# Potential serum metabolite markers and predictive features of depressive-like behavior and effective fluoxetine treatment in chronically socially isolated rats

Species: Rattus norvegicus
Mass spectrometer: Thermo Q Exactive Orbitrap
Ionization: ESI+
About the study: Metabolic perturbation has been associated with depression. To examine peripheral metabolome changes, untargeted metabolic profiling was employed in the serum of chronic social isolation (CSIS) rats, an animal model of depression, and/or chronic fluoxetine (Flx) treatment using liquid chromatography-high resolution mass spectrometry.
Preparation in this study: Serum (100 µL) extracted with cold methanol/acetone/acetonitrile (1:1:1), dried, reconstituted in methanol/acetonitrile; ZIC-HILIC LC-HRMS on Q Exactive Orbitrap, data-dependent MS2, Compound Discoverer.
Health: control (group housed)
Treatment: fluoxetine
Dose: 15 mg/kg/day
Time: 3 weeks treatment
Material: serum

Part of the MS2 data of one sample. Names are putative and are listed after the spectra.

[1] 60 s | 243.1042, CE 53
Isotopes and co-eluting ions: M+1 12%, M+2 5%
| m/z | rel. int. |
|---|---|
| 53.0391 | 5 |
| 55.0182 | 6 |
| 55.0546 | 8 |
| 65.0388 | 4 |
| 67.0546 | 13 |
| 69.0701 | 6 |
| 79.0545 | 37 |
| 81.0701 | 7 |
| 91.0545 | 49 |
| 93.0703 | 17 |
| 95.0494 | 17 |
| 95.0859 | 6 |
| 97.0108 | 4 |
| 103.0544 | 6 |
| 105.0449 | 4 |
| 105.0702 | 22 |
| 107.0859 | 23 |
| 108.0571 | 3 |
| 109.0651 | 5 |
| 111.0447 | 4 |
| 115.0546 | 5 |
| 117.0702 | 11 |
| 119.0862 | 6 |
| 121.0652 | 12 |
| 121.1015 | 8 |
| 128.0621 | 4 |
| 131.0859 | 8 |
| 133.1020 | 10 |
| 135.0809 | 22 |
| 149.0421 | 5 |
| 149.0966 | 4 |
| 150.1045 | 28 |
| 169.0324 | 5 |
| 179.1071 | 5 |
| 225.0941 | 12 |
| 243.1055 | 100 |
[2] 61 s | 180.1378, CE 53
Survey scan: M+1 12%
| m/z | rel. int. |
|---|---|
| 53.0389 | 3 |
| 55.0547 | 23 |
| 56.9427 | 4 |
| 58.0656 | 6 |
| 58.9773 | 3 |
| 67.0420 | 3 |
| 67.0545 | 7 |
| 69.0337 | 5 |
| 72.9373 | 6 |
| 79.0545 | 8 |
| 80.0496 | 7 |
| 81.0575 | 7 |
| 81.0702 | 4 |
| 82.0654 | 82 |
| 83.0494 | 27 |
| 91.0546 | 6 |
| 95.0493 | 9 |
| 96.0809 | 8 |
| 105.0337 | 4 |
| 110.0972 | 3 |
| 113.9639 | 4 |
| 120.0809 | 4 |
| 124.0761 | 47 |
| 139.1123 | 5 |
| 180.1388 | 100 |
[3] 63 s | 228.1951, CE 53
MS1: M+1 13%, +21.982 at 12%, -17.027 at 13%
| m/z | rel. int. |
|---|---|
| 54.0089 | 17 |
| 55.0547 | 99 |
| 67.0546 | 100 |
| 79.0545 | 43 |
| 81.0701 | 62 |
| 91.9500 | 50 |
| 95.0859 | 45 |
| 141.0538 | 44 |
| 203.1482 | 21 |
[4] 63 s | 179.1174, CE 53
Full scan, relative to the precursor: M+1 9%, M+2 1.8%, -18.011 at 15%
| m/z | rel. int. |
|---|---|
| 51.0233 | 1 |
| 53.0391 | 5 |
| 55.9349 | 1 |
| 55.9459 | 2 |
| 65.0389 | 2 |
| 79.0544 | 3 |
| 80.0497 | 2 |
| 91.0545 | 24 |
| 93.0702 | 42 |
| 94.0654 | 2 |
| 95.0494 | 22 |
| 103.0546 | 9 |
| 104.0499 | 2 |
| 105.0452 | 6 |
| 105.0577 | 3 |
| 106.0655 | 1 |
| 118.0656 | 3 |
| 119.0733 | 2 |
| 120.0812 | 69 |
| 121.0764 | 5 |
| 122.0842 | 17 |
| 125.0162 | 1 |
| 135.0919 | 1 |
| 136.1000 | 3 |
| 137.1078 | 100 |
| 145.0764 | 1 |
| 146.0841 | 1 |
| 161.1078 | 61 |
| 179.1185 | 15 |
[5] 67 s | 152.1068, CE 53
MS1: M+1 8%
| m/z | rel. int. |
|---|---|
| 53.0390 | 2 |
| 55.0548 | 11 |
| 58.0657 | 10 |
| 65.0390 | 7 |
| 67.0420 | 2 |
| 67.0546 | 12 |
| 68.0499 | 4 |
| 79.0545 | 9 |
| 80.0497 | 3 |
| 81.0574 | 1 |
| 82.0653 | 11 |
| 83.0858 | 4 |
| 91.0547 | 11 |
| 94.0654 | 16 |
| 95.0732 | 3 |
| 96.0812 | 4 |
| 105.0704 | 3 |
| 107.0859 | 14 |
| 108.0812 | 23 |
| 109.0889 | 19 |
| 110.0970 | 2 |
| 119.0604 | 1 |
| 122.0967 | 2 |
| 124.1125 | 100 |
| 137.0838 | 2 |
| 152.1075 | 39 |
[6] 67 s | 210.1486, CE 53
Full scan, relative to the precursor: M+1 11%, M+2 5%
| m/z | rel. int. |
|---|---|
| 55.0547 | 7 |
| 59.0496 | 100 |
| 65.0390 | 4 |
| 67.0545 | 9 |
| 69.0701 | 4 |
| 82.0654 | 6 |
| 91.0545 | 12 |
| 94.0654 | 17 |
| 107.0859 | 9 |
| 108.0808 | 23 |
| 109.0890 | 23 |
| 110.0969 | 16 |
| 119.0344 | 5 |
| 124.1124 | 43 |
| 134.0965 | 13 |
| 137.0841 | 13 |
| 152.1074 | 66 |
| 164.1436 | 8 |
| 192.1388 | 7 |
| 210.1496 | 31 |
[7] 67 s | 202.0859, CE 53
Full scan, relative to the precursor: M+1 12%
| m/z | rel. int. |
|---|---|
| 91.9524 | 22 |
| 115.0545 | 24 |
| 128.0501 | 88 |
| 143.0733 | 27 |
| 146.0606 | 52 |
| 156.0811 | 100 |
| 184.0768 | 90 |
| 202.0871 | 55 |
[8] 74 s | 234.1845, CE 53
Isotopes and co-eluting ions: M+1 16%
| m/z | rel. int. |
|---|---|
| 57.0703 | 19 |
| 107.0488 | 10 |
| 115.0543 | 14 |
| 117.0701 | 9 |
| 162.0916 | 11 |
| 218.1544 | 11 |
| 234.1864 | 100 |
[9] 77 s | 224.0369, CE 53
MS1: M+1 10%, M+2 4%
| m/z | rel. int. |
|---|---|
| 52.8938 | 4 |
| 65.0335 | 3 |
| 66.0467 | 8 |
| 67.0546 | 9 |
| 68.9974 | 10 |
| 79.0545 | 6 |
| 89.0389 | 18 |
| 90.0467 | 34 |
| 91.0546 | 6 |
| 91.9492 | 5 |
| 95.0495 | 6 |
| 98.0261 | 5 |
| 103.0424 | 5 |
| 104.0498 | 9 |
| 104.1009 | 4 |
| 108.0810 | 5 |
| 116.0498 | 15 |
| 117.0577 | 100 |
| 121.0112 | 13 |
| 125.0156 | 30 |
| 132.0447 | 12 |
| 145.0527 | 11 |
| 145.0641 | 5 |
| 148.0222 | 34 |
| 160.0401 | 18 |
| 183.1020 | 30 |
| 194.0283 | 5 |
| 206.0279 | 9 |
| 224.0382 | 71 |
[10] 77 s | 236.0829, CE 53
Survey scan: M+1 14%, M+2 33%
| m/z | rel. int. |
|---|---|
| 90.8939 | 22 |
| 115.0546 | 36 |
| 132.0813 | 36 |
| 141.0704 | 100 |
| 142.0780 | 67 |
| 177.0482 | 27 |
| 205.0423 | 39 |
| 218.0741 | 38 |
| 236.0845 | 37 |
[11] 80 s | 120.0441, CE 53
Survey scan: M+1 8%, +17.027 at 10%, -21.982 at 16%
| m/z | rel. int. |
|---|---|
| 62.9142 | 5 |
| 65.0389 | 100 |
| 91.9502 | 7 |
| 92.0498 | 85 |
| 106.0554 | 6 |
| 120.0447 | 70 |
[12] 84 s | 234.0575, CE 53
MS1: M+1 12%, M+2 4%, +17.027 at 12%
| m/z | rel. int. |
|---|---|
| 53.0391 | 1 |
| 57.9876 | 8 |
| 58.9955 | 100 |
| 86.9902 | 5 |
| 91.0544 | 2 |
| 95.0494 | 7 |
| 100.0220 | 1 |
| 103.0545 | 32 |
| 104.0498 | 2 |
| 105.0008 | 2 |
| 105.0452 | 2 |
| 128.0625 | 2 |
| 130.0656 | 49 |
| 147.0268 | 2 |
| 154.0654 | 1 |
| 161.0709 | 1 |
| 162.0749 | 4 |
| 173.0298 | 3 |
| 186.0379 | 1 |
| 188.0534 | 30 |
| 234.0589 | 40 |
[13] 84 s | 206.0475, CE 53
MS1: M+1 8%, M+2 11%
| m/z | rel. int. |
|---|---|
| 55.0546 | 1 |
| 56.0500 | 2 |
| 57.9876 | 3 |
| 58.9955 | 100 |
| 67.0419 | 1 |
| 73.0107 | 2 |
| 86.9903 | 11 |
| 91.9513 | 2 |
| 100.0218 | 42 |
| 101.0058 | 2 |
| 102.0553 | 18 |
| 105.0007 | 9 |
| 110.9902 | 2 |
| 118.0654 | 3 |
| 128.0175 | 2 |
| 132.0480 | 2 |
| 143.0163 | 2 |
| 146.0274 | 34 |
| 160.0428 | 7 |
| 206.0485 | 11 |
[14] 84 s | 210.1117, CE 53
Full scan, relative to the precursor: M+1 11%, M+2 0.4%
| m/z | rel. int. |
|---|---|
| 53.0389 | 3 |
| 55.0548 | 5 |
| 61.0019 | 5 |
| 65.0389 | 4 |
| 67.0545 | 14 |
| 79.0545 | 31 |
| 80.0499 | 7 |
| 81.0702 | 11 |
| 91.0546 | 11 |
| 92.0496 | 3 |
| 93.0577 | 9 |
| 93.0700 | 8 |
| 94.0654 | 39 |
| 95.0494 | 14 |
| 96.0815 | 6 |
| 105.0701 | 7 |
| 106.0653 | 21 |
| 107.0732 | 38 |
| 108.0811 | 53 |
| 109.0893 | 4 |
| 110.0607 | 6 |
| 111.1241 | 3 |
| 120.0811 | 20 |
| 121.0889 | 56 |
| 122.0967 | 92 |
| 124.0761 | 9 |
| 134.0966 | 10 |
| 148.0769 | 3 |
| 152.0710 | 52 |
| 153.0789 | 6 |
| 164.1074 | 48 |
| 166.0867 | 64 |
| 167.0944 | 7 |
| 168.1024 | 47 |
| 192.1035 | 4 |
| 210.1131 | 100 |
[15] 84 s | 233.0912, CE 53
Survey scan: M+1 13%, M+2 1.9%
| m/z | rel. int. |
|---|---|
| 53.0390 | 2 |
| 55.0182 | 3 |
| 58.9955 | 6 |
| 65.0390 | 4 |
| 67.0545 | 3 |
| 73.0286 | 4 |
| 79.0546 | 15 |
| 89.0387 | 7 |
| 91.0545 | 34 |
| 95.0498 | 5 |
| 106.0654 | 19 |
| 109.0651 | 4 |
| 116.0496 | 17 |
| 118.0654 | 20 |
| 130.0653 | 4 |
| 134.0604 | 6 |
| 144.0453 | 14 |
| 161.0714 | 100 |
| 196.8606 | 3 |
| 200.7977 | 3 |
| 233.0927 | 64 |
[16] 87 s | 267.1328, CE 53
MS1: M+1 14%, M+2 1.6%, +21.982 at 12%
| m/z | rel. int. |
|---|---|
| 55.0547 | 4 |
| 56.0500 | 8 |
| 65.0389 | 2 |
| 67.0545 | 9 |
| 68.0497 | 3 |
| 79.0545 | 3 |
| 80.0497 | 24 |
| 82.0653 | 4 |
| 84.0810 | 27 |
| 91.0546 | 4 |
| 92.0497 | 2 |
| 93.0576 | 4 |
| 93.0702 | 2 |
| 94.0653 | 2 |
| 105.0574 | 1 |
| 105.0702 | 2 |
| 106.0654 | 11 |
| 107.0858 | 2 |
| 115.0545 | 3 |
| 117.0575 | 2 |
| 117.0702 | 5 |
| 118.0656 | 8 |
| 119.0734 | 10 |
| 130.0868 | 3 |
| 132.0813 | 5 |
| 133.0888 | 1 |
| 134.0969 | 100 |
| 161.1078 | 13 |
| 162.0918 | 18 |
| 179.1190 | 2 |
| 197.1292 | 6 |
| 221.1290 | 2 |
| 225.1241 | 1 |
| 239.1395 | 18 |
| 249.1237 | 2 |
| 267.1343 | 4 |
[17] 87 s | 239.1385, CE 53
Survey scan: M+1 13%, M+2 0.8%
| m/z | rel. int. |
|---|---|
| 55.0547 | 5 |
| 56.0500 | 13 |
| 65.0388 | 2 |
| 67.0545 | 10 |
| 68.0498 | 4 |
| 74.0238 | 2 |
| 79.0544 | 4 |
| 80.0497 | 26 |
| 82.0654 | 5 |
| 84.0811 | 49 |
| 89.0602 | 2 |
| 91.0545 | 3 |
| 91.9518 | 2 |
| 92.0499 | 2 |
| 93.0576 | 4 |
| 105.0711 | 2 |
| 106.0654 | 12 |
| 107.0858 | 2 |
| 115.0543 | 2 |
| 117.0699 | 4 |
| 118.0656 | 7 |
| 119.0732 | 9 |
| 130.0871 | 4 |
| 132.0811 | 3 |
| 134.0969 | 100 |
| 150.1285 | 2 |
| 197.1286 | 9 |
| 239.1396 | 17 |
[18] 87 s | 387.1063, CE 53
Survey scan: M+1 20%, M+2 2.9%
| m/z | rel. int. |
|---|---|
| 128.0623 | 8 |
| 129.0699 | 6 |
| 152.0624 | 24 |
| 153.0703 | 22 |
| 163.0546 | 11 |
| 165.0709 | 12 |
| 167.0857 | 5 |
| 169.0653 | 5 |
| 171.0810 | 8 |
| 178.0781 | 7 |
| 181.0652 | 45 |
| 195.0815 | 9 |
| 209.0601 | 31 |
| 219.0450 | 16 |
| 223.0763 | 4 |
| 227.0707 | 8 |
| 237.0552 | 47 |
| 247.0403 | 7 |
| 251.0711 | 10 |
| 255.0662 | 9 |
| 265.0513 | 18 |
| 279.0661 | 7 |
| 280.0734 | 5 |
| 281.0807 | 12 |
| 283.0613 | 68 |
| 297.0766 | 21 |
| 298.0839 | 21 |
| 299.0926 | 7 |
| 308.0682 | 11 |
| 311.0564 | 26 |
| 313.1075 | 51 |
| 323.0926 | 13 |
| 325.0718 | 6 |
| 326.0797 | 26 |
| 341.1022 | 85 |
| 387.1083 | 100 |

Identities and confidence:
1 (243.1042): Likely formula C12H18O3S ([M+H]+, ion C12H19O3S+).
Peak formulas, by exact mass: m/z 53.0391 C4H5+; m/z 55.0182 C3H3O+; m/z 55.0546 C4H7+; m/z 65.0388 C5H5+; m/z 67.0546 C5H7+; m/z 69.0701 C5H9+; m/z 79.0545 C6H7+; m/z 81.0701 C6H9+; m/z 91.0545 C7H7+; m/z 93.0703 C7H9+; m/z 95.0494 C6H7O+; m/z 95.0859 C7H11+; m/z 97.0108 C5H5S+; m/z 103.0544 C8H7+; m/z 105.0702 C8H9+; m/z 107.0859 C8H11+; m/z 109.0651 C7H9O+; m/z 111.0447 C6H7O2+; m/z 115.0546 C9H7+; m/z 117.0702 C9H9+; m/z 119.0862 C9H11+; m/z 121.0652 C8H9O+; m/z 121.1015 C9H13+; m/z 131.0859 C10H11+; m/z 133.1020 C10H13+; m/z 135.0809 C9H11O+; m/z 149.0421 C9H9S+; m/z 149.0966 C10H13O+; m/z 150.1045 C10H14O+•; m/z 169.0324 C8H9O2S+; m/z 179.1071 C11H15O2+; m/z 243.1055 C12H19O3S+ (precursor)
2 (180.1378): The ion is C11H18NO+.
Peak formulas, by exact mass: m/z 53.0389 C4H5+; m/z 55.0547 C4H7+; m/z 58.0656 C3H8N+; m/z 67.0545 C5H7+; m/z 69.0337 C4H5O+; m/z 79.0545 C6H7+; m/z 80.0496 C5H6N+; m/z 81.0702 C6H9+; m/z 82.0654 C5H8N+; m/z 83.0494 C5H7O+; m/z 91.0546 C7H7+; m/z 95.0493 C6H7O+; m/z 96.0809 C6H10N+; m/z 120.0809 C8H10N+; m/z 124.0761 C7H10NO+; m/z 139.1123 C9H15O+; m/z 180.1388 C11H18NO+ (precursor)
3 (228.1951): The ion is C13H26NO2+.
Peak formulas, by exact mass: m/z 55.0547 C4H7+; m/z 67.0546 C5H7+; m/z 79.0545 C6H7+; m/z 81.0701 C6H9+; m/z 95.0859 C7H11+
4 (179.1174): The ion is C10H15N2O+. Class: Benzene and substituted derivatives.
Peak formulas, by exact mass: m/z 53.0391 C4H5+; m/z 91.0545 C7H7+; m/z 93.0702 C7H9+; m/z 95.0494 C6H7O+; m/z 103.0546 C8H7+; m/z 105.0452 C6H5N2+; m/z 120.0812 C8H10N+; m/z 121.0764 C7H9N2+; m/z 137.1078 C8H13N2+; m/z 161.1078 C10H13N2+; m/z 179.1185 C10H15N2O+ (precursor)
5 (152.1068): The ion is C9H14NO+.
Peak formulas, by exact mass: m/z 55.0548 C4H7+; m/z 58.0657 C3H8N+; m/z 65.0390 C5H5+; m/z 67.0546 C5H7+; m/z 68.0499 C4H6N+; m/z 79.0545 C6H7+; m/z 82.0653 C5H8N+; m/z 91.0547 C7H7+; m/z 94.0654 C6H8N+; m/z 107.0859 C8H11+; m/z 108.0812 C7H10N+; m/z 124.1125 C8H14N+; m/z 152.1075 C9H14NO+ (precursor)
6 (210.1486): The ion is C12H20NO2+.
Peak formulas, by exact mass: m/z 55.0547 C4H7+; m/z 59.0496 C3H7O+; m/z 65.0390 C5H5+; m/z 67.0545 C5H7+; m/z 69.0701 C5H9+; m/z 82.0654 C5H8N+; m/z 91.0545 C7H7+; m/z 94.0654 C6H8N+; m/z 107.0859 C8H11+; m/z 108.0808 C7H10N+; m/z 110.0969 C7H12N+; m/z 124.1124 C8H14N+; m/z 134.0965 C9H12N+; m/z 137.0841 C8H11NO+•; m/z 152.1074 C9H14NO+; m/z 164.1436 C11H18N+; m/z 192.1388 C12H18NO+; m/z 210.1496 C12H20NO2+ (precursor)
7 (202.0859): Level 4: C12H11NO2 | [M+H]+.
Peak formulas, by exact mass: m/z 115.0545 C9H7+; m/z 128.0501 C9H6N+; m/z 143.0733 C10H9N+•; m/z 146.0606 C9H8NO+; m/z 156.0811 C11H10N+; m/z 184.0768 C12H10NO+; m/z 202.0871 C12H12NO2+ (precursor)
8 (234.1845): Likely formula C15H23NO ([M+H]+, ion C15H24NO+).
Peak formulas, by exact mass: m/z 57.0703 C4H9+; m/z 107.0488 C7H7O+; m/z 115.0543 C9H7+; m/z 117.0701 C9H9+; m/z 162.0916 C10H12NO+; m/z 218.1544 C14H20NO+; m/z 234.1864 C15H24NO+ (precursor)
Possible structures for C15H23NO [M+H]+ (probability): 2,6-ditert-butyl-4-methanimidoylphenol, CC(C)(C)c1cc(C=N)cc(C(C)(C)C)c1O (23%); 2,4-ditert-butyl-6-methanimidoylphenol, CC(C)(C)c1cc(C=N)c(O)c(C(C)(C)C)c1 (11%); other (66%)
9 (224.0369): Best ion formula, uncertain: C10H10NO3S+.
Peak formulas, by exact mass: m/z 67.0546 C5H7+; m/z 68.9974 C3HO2+; m/z 79.0545 C6H7+; m/z 89.0389 C7H5+; m/z 90.0467 C7H6+•; m/z 91.0546 C7H7+; m/z 95.0495 C6H7O+; m/z 104.0498 C7H6N+; m/z 108.0810 C7H10N+; m/z 116.0498 C8H6N+; m/z 117.0577 C8H7N+•; m/z 121.0112 C7H5S+; m/z 132.0447 C8H6NO+; m/z 145.0527 C9H7NO+•; m/z 148.0222 C8H6NS+; m/z 160.0401 C9H6NO2+; m/z 194.0283 C9H8NO2S+; m/z 206.0279 C10H8NO2S+; m/z 224.0382 C10H10NO3S+ (precursor)
Possible structures for C10H9NO3S [M+H]+ (probability): 2-methylsulfonyl-1H-indole-3-carbaldehyde, CS(=O)(=O)c1[nH]c2ccccc2c1C=O (33%); 3-methylsulfonyl-1H-quinolin-4-one, CS(=O)(=O)c1c[nH]c2ccccc2c1=O (23%); other (44%)
10 (236.0829): Likely formula C13H14ClNO ([M+H]+, ion C13H15ClNO+).
Peak formulas, by exact mass: m/z 115.0546 C9H7+; m/z 132.0813 C9H10N+; m/z 141.0704 C11H9+; m/z 142.0780 C11H10+•; m/z 205.0423 C12H10ClO+; m/z 218.0741 C13H13ClN+; m/z 236.0845 C13H15ClNO+ (precursor)
Possible structures for C13H14ClNO [M+H]+ (probability): 6-(2-chlorophenyl)-6-(methylamino)cyclohex-2-en-1-one, CNC1(c2ccccc2Cl)CCC=CC1=O (52%); other (48%)
11 (120.0441): The ion is C7H6NO+.
Peak formulas, by exact mass: m/z 65.0389 C5H5+; m/z 92.0498 C6H6N+; m/z 120.0447 C7H6NO+ (precursor)
12 (234.0575): Likely formula C12H11NO2S ([M+H]+, ion C12H12NO2S+).
Peak formulas, by exact mass: m/z 58.9955 C2H3S+; m/z 86.9902 C3H3OS+; m/z 95.0494 C6H7O+; m/z 103.0545 C8H7+; m/z 130.0656 C9H8N+; m/z 188.0534 C11H10NS+; m/z 234.0589 C12H12NO2S+ (precursor)
Possible structures for C12H11NO2S [M+H]+ (probability): O=C(O)C1CSC(C=Cc2ccccc2)=N1 (in silico) (11%); other (89%)
13 (206.0475): Likely formula C7H11NO4S ([M+H]+, ion C7H12NO4S+).
Peak formulas, by exact mass: m/z 58.9955 C2H3S+; m/z 86.9903 C3H3OS+; m/z 100.0218 C4H6NS+; m/z 102.0553 C4H8NO2+; m/z 105.0007 C3H5O2S+; m/z 146.0274 C5H8NO2S+; m/z 160.0428 C6H10NO2S+; m/z 206.0485 C7H12NO4S+ (precursor)
Possible structures for C7H11NO4S [M+H]+ (probability): COC(=O)C1(C)NC(C(=O)O)CS1 (in silico) (13%); COC(=O)C1CSC(CC(=O)O)N1 (5%); other (82%)
14 (210.1117): Likely formula C11H15NO3 ([M+H]+, ion C11H16NO3+).
Peak formulas, by exact mass: m/z 55.0548 C4H7+; m/z 65.0389 C5H5+; m/z 67.0545 C5H7+; m/z 79.0545 C6H7+; m/z 80.0499 C5H6N+; m/z 81.0702 C6H9+; m/z 91.0546 C7H7+; m/z 93.0700 C7H9+; m/z 94.0654 C6H8N+; m/z 95.0494 C6H7O+; m/z 96.0815 C6H10N+; m/z 105.0701 C8H9+; m/z 106.0653 C7H8N+; m/z 107.0732 C7H9N+•; m/z 108.0811 C7H10N+; m/z 110.0607 C6H8NO+; m/z 120.0811 C8H10N+; m/z 121.0889 C8H11N+•; m/z 122.0967 C8H12N+; m/z 124.0761 C7H10NO+; m/z 134.0966 C9H12N+; m/z 152.0710 C8H10NO2+; m/z 164.1074 C10H14NO+; m/z 166.0867 C9H12NO2+; m/z 168.1024 C9H14NO2+; m/z 192.1035 C11H14NO2+; m/z 210.1131 C11H16NO3+ (precursor)
15 (233.0912): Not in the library, but it fragments like a known compound (O=C(O)CCn1cnc2ccccc2c1=O) offset by +14.0157 = +CH2. That gives C12H12N2O3 ([M+H]+). Likely change: one more CH2 (methylated form or homolog). Treat the relationship as a lead only.
Peak formulas, by exact mass: m/z 53.0390 C4H5+; m/z 55.0182 C3H3O+; m/z 65.0390 C5H5+; m/z 67.0545 C5H7+; m/z 73.0286 C3H5O2+; m/z 79.0546 C6H7+; m/z 89.0387 C7H5+; m/z 91.0545 C7H7+; m/z 95.0498 C6H7O+; m/z 106.0654 C7H8N+; m/z 109.0651 C7H9O+; m/z 116.0496 C8H6N+; m/z 118.0654 C8H8N+; m/z 134.0604 C8H8NO+; m/z 144.0453 C9H6NO+; m/z 161.0714 C9H9N2O+; m/z 233.0927 C12H13N2O3+ (precursor)
16 (267.1328): Likely formula C13H18N2O4 ([M+H]+, ion C13H19N2O4+).
Peak formulas, by exact mass: m/z 55.0547 C4H7+; m/z 56.0500 C3H6N+; m/z 67.0545 C5H7+; m/z 80.0497 C5H6N+; m/z 84.0810 C5H10N+; m/z 91.0546 C7H7+; m/z 106.0654 C7H8N+; m/z 117.0702 C9H9+; m/z 118.0656 C8H8N+; m/z 132.0813 C9H10N+; m/z 134.0969 C9H12N+; m/z 161.1078 C10H13N2+; m/z 162.0918 C10H12NO+; m/z 197.1292 C10H17N2O2+; m/z 239.1395 C12H19N2O3+; m/z 267.1343 C13H19N2O4+ (precursor)
Possible structures for C13H18N2O4 [M+H]+ (probability): CC(=O)NC(CCCCn1cccc1C=O)C(=O)O (in silico) (22%); other (78%)
17 (239.1385): Likely formula C12H18N2O3 ([M+H]+, ion C12H19N2O3+).
Peak formulas, by exact mass: m/z 55.0547 C4H7+; m/z 56.0500 C3H6N+; m/z 67.0545 C5H7+; m/z 68.0498 C4H6N+; m/z 80.0497 C5H6N+; m/z 82.0654 C5H8N+; m/z 84.0811 C5H10N+; m/z 106.0654 C7H8N+; m/z 117.0699 C9H9+; m/z 118.0656 C8H8N+; m/z 134.0969 C9H12N+; m/z 197.1286 C10H17N2O2+; m/z 239.1396 C12H19N2O3+ (precursor)
Possible structures for C12H18N2O3 [M+H]+ (probability): CC(=O)NC(CCCCn1cccc1)C(=O)O (in silico) (22%); other (78%)
18 (387.1063): Likely formula C20H18O8 ([M+H]+, ion C20H19O8+).
Peak formulas, by exact mass: m/z 129.0699 C10H9+; m/z 152.0624 C12H8+•; m/z 153.0703 C12H9+; m/z 163.0546 C13H7+; m/z 165.0709 C13H9+; m/z 167.0857 C13H11+; m/z 169.0653 C12H9O+; m/z 171.0810 C12H11O+; m/z 181.0652 C13H9O+; m/z 195.0815 C14H11O+; m/z 209.0601 C14H9O2+; m/z 223.0763 C15H11O2+; m/z 227.0707 C14H11O3+; m/z 237.0552 C15H9O3+; m/z 251.0711 C16H11O3+; m/z 255.0662 C15H11O4+; m/z 265.0513 C16H9O4+; m/z 279.0661 C17H11O4+; m/z 281.0807 C17H13O4+; m/z 283.0613 C16H11O5+; m/z 297.0766 C17H13O5+; m/z 298.0839 C17H14O5+•; m/z 299.0926 C17H15O5+; m/z 308.0682 C18H12O5+•; m/z 311.0564 C17H11O6+; m/z 313.1075 C18H17O5+; m/z 323.0926 C19H15O5+; m/z 325.0718 C18H13O6+; m/z 326.0797 C18H14O6+•; m/z 341.1022 C19H17O6+; m/z 387.1083 C20H19O8+ (precursor)
